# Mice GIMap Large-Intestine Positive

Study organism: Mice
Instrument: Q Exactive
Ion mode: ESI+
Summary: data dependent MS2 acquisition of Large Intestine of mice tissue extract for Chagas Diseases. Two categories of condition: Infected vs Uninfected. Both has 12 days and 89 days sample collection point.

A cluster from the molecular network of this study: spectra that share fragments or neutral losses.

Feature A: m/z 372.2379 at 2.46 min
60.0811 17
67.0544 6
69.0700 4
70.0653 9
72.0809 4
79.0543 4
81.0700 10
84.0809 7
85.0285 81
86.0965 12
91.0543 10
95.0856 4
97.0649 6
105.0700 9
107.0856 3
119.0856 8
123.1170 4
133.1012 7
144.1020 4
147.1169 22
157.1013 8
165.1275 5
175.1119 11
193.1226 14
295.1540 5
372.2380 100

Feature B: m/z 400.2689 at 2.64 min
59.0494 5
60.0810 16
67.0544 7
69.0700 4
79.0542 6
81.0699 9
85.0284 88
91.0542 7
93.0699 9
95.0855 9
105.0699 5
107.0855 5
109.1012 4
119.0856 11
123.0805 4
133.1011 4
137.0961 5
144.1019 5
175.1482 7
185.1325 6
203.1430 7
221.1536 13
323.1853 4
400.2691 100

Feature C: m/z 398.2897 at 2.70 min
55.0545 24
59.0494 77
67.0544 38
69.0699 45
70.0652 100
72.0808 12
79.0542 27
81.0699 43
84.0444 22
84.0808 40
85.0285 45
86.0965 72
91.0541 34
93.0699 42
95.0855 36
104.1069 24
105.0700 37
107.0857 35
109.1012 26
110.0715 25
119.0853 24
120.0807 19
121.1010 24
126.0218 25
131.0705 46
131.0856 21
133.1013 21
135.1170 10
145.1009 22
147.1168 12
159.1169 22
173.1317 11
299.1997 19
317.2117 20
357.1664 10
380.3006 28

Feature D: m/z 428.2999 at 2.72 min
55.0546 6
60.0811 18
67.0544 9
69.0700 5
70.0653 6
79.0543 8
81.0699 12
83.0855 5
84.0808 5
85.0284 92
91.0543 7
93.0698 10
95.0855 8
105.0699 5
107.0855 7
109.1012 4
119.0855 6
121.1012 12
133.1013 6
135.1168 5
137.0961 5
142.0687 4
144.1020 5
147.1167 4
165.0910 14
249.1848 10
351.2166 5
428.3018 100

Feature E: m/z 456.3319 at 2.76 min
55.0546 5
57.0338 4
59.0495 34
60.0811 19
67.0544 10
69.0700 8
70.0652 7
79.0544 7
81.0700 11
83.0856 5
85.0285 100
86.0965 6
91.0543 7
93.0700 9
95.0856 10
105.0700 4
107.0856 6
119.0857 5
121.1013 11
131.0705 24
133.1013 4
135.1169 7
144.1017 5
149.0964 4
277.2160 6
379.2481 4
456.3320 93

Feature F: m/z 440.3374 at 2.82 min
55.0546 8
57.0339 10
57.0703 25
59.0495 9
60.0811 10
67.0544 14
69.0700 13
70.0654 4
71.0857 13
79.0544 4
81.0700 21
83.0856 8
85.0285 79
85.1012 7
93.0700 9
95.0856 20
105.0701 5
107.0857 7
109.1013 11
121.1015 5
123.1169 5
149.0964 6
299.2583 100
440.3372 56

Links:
E vs B: delta m/z 56.0630, +C4H8
B vs A: delta m/z 28.0310, +C2H4
D vs B: delta m/z 28.0310, +C2H4
E vs C: delta m/z 58.0422, +C3H6O
E vs F: delta m/z 15.9945, +O

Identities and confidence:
B: Main product ions: 221.1536 C14H21O2+, 119.0856 C9H11+, 93.0699 C7H9+, 85.0284 C4H5O2+, 81.0699 C6H9+, 60.0810 C3H10N+. [M+H]+ of CAR 14:2;O2, C21H37NO6 (rule-based lipid annotation).
E: Level 3: CAR 18:2;O2 | C25H45NO6 | [M+H]+.
A: Peaks explained: 147.1169 C11H15+, 85.0285 C4H5O2+, 60.0811 C3H10N+. Fragments are those of a acylcarnitine. Mass fits CAR 12:2;O2, C19H33NO6, as [M+H]+. The places of the oxygens and of any double bond are not determined.
D: Peaks explained: 165.0910 C10H13O2+, 121.1012 C9H13+, 85.0284 C4H5O2+, 60.0811 C3H10N+. CAR 16:2;O2, C23H41NO6, [M+H]+; acylcarnitine by its class-specific fragments.
C: Lipid: CAR 15:2;O (C22H39NO5, [M+H]+).
F: acylcarnitine; CAR 18:2;O; C25H45NO5; [M+H]+.
